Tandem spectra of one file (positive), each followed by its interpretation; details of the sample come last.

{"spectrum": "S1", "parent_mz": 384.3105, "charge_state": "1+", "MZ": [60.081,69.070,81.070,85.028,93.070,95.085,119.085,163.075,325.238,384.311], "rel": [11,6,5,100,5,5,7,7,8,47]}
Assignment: CAR 15:1, C22H41NO4, [M+H]+; acylcarnitine by its class-specific fragments. Eluted at 4.1 min.
Assigned peaks: 60.081: C3H10N+; 69.070: C5H9+; 81.070: C6H9+; 85.028: C4H5O2+; 93.070: C7H9+; 95.085: C7H11+; 119.085: C9H11+; 163.075: C10H11O2+; 325.238: C19H33O4+ (loss of C3H9N); 384.311: C22H42NO4+ precursor

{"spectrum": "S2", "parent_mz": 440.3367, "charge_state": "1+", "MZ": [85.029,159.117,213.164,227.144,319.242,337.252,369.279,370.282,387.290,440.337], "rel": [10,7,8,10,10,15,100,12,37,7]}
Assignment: Tentative: Cholic Acid, Methyl Ester (C25H42O5, [M+NH4]+), COC(=O)CCC(C)C1CCC2C3C(O)CC4CC(O)CCC4(C)C3CC(O)C12C, or a close isomer. Eluted at 4.0 min.
Assigned peaks: 159.117: C12H15+; 213.164: C16H21+; 337.252: C24H33O+; 369.279: C25H37O2+ (loss of H9NO3); 387.290: C25H39O3+ (loss of 2 H2O + NH3); 440.337: C25H46NO5+ precursor

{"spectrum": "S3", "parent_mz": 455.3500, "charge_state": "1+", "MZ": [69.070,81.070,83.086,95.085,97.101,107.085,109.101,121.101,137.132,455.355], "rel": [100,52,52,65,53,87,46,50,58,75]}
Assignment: No annotation. Eluted at 5.0 min.

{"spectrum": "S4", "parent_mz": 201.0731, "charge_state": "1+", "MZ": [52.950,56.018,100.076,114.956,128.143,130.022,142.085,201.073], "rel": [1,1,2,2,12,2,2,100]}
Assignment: No confident match or formula. Eluted at 6.2 min.

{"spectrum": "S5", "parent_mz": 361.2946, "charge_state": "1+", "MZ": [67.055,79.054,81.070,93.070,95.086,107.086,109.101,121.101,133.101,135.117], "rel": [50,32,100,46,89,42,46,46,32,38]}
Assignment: C20H41O5+; most likely C20H40O5 as [M+H]+. No structure assigned. Class: Prenol lipids. Confidence 0.94. Eluted at 3.7 min.
Assigned peaks: 67.055: C5H7+; 79.054: C6H7+; 81.070: C6H9+; 93.070: C7H9+; 95.086: C7H11+; 107.086: C8H11+; 109.101: C8H13+; 121.101: C9H13+; 133.101: C10H13+; 135.117: C10H15+

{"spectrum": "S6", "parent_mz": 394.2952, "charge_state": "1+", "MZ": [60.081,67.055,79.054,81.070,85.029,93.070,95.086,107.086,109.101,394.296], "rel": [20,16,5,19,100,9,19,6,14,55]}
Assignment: Level 3: CAR 16:3 | C23H39NO4 | [M+H]+. Double-bond position and branching are not determined. Eluted at 3.8 min.
Assigned peaks: 60.081: C3H10N+; 67.055: C5H7+; 79.054: C6H7+; 81.070: C6H9+; 85.029: C4H5O2+; 93.070: C7H9+; 95.086: C7H11+; 107.086: C8H11+; 109.101: C8H13+; 394.296: C23H40NO4+ precursor

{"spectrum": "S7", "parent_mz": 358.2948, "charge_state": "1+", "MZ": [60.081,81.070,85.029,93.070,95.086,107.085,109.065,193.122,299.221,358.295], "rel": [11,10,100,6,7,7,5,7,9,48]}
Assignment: Fragments are those of a acylcarnitine. Mass fits CAR 13:0, C20H39NO4, as [M+H]+. Eluted at 3.8 min.
Assigned peaks: 60.081: C3H10N+; 81.070: C6H9+; 85.029: C4H5O2+; 93.070: C7H9+; 95.086: C7H11+; 107.085: C8H11+; 109.065: C7H9O+; 193.122: C12H17O2+; 299.221: C17H31O4+ (loss of C3H9N); 358.295: C20H40NO4+ precursor

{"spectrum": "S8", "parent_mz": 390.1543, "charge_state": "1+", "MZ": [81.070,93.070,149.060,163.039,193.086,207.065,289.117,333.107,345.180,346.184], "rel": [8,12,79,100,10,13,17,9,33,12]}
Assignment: Composition C20H24NO7+; not identified further. Confidence 0.98. Eluted at 3.9 min.
Assigned peaks: 81.070: C6H9+; 93.070: C7H9+; 149.060: C9H9O2+; 163.039: C9H7O3+; 193.086: C11H13O3+; 207.065: C11H11O4+; 289.117: C12H19NO7+•

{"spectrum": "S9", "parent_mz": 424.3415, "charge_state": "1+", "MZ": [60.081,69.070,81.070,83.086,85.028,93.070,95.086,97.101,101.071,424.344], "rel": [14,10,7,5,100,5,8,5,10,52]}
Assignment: Composition C25H46NO4+; not identified further. Confidence 1.00. Eluted at 4.4 min.
Assigned peaks: 60.081: C3H10N+; 69.070: C5H9+; 81.070: C6H9+; 83.086: C6H11+; 85.028: C4H5O2+; 93.070: C7H9+; 95.086: C7H11+; 97.101: C7H13+; 424.344: C25H46NO4+ precursor

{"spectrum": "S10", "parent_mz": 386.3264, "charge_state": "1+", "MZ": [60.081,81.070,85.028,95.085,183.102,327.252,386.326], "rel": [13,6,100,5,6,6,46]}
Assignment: Fragments are those of a acylcarnitine. Mass fits CAR 15:0, C22H43NO4, as [M+H]+. Eluted at 4.3 min.
Assigned peaks: 60.081: C3H10N+; 81.070: C6H9+; 85.028: C4H5O2+; 95.085: C7H11+; 183.102: C10H15O3+; 327.252: C19H35O4+ (loss of C3H9N); 386.326: C22H44NO4+ precursor

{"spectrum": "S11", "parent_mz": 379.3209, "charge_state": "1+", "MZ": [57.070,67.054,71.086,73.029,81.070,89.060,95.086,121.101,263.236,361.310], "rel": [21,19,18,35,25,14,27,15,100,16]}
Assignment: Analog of FA 18:3;O; mass difference +84.0939, +C6H12. 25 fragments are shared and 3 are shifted. That gives C24H42O3 ([M+H]+). The link is tentative. Eluted at 5.6 min.
Assigned peaks: 67.054: C5H7+; 71.086: C5H11+; 81.070: C6H9+; 95.086: C7H11+; 121.101: C9H13+; 263.236: C18H31O+; 361.310: C24H41O2+ (loss of H2O)

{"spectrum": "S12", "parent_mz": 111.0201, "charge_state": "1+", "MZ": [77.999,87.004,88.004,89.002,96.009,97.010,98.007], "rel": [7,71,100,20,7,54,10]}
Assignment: Not annotated. Eluted at 4.8 min.

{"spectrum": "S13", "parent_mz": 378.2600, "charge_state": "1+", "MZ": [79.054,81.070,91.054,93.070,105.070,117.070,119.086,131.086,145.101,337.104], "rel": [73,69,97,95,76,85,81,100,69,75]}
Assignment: Composition C20H37NNaO4+; not identified further. This ion alone may not settle the call. Confidence 0.92. Eluted at 4.1 min.
Assigned peaks: 79.054: C6H7+; 81.070: C6H9+; 91.054: C7H7+; 93.070: C7H9+; 105.070: C8H9+; 117.070: C9H9+; 119.086: C9H11+; 131.086: C10H11+; 145.101: C11H13+

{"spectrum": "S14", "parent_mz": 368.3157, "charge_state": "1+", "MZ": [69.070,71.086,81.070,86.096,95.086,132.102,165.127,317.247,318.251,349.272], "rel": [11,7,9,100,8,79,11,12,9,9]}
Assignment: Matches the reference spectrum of FA 16:1 amide of leucine: C22H41NO3, ion [M+H]+. Eluted at 5.3 min.
Assigned peaks: 69.070: C5H9+; 71.086: C5H11+; 81.070: C6H9+; 86.096: C5H12N+; 95.086: C7H11+; 132.102: C6H14NO2+; 165.127: C11H17O+

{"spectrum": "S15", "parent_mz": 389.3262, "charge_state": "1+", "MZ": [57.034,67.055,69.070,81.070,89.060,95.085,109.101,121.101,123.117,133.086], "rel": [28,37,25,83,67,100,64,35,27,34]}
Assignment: C22H45O5+; most likely C22H44O5 as [M+H]+. No structure assigned. Confidence 0.94. Eluted at 4.2 min.
Assigned peaks: 57.034: C3H5O+; 67.055: C5H7+; 69.070: C5H9+; 81.070: C6H9+; 95.085: C7H11+; 109.101: C8H13+; 121.101: C9H13+; 123.117: C9H15+

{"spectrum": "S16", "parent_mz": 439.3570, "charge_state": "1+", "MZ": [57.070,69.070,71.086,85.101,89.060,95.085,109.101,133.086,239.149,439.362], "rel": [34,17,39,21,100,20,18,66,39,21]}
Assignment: Composition C30H47O2+; not identified further. Confidence 0.97. Eluted at 5.3 min.
Assigned peaks: 57.070: C4H9+; 69.070: C5H9+; 71.086: C5H11+; 85.101: C6H13+; 95.085: C7H11+; 109.101: C8H13+

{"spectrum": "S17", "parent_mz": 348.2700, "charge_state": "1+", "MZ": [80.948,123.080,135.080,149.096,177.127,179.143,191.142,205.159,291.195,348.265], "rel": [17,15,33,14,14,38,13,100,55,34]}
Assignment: Unknown. Eluted at 5.7 min.

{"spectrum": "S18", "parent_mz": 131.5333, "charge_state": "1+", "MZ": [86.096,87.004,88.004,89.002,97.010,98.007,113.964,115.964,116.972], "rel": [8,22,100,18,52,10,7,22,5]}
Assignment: Unassigned. Eluted at 5.0 min.

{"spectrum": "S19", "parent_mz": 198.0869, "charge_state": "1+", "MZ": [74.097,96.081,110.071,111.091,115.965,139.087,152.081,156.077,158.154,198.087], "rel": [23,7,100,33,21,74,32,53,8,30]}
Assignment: N-Acetylhistidine, CC(=O)NC(Cc1cnc[nH]1)C(=O)O; C8H11N3O3, [M+H]+. No standard was run. Confidence 0.90. Eluted at 6.7 min.
Structure candidates for C8H11N3O3 [M+H]+, most likely first: N-Acetylhistidine, CC(=O)NC(Cc1cnc[nH]1)C(=O)O (90%); none of these (10%)
Assigned peaks: 96.081: C6H10N+; 110.071: C5H8N3+ histidine immonium; 111.091: C6H11N2+ (loss of C2HNO3); 139.087: C7H11N2O+ (loss of CHNO2); 152.081: C7H10N3O+ (loss of CH2O2); 156.077: C6H10N3O2+ (loss of C2H2O); 198.087: C8H12N3O3+ precursor

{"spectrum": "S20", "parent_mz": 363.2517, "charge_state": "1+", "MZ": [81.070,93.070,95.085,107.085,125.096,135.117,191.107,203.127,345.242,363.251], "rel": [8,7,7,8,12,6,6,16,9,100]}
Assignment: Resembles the [M+H-2H2O]+ spectrum of FA 18:2;O3 (m/z 293.2111); the precursor differs by +C4H6O. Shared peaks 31, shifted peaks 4. Ion formula C22H35O4+. The formula is firmer than the structure. Eluted at 4.3 min.
Assigned peaks: 81.070: C6H9+; 93.070: C7H9+; 95.085: C7H11+; 107.085: C8H11+; 125.096: C8H13O+; 135.117: C10H15+; 191.107: C12H15O2+; 345.242: C22H33O3+ (loss of H2O); 363.251: C22H35O4+ precursor

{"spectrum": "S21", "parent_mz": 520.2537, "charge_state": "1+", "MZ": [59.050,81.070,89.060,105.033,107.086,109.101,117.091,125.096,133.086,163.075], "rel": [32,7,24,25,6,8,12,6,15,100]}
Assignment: C27H38NO9+; most likely C27H34O9 as [M+NH4]+. No structure assigned. Class: Benzene and substituted derivatives. Confidence 0.91. Eluted at 4.2 min.
Assigned peaks: 59.050: C3H7O+; 81.070: C6H9+; 89.060: C4H9O2+; 105.033: C7H5O+; 107.086: C8H11+; 109.101: C8H13+; 117.091: C6H13O2+; 125.096: C8H13O+; 133.086: C6H13O3+; 163.075: C10H11O2+

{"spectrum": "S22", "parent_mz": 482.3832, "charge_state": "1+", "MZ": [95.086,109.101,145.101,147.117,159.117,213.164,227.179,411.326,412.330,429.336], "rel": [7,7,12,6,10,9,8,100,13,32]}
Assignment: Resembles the [M+NH4]+ spectrum of trihydroxycholestanoic acid (CC(CCCC(C)C1CCC2C3C(O)CC4CC(O)CCC4(C)C3CC(O)C12C)C(=O)O, m/z 468.3684); the precursor differs by +CH2. (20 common, 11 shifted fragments) Likely C28H48O5, observed as [M+NH4]+. Likely change: one more CH2 (methylated form or homolog). The link is tentative. Eluted at 4.1 min.
Assigned peaks: 95.086: C7H11+; 109.101: C8H13+; 145.101: C11H13+; 147.117: C11H15+; 159.117: C12H15+; 213.164: C16H21+; 227.179: C17H23+; 411.326: C28H43O2+ (loss of H9NO3); 429.336: C28H45O3+ (loss of 2 H2O + NH3)

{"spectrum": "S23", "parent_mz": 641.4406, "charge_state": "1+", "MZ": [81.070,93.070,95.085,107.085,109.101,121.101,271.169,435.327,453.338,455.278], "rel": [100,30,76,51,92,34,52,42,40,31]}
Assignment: Composition C39H61O7+; not identified further. Confidence 0.94. Eluted at 5.2 min.
Assigned peaks: 81.070: C6H9+; 93.070: C7H9+; 95.085: C7H11+; 107.085: C8H11+; 109.101: C8H13+; 121.101: C9H13+; 271.169: C18H23O2+; 435.327: C30H43O2+; 453.338: C30H45O3+; 455.278: C28H39O5+

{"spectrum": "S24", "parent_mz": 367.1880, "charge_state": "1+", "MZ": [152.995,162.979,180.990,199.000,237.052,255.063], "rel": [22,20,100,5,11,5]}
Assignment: C16H32O7P+; most likely C16H31O7P as [M+H]+. No structure assigned. Confidence 0.94. Eluted at 3.8 min.
Structure candidates for C16H31O7P [M+H]+, most likely first: CCCCOC(=O)CC(C(=O)O)P(=O)(OCCCC)OCCCC (in silico) (7%); CCCCOC(=O)CC(C(=O)OCCCC)P(=O)(OCC)OCC (in silico) (5%); none of these (88%)
Assigned peaks: 152.995: C3H6O5P+; 162.979: C4H4O5P+; 180.990: C4H6O6P+; 199.000: C4H8O7P+; 237.052: C8H14O6P+; 255.063: C8H16O7P+

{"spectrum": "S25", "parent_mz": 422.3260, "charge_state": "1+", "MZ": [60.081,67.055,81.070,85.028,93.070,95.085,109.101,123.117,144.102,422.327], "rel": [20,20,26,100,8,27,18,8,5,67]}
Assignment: acylcarnitine; CAR 18:3; C25H43NO4; [M+H]+. Eluted at 4.2 min.
Assigned peaks: 60.081: C3H10N+; 67.055: C5H7+; 81.070: C6H9+; 85.028: C4H5O2+; 93.070: C7H9+; 95.085: C7H11+; 109.101: C8H13+; 123.117: C9H15+; 144.102: C7H14NO2+; 422.327: C25H44NO4+ precursor

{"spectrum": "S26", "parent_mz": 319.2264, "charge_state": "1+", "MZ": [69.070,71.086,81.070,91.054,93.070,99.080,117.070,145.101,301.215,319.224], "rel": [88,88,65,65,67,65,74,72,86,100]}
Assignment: Unknown. Eluted at 4.1 min.

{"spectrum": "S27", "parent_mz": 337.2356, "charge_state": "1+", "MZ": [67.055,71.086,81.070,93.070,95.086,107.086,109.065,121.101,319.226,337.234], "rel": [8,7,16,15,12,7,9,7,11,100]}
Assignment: No confident match or formula. Eluted at 4.2 min.

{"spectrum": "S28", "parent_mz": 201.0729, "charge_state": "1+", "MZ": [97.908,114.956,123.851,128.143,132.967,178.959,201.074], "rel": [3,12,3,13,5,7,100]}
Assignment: Not annotated. Eluted at 6.6 min.

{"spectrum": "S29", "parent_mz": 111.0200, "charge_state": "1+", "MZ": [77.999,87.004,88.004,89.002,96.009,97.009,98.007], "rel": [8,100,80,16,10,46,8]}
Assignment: Not annotated. Eluted at 4.6 min.

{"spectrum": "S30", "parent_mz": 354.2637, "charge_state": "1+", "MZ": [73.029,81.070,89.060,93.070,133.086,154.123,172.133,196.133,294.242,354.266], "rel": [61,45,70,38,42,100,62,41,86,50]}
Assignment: Unknown. Eluted at 3.9 min.

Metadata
Source given for the study: environmental samples
Instrument: Q Exactive
Preparation in this study: C18 reversed-phase UHPLC on a Thermo Q Exactive, positive-mode data-dependent LC-MS/MS.
Method: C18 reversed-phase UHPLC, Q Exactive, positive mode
Data set: EMP 500 Metabolomics
Repository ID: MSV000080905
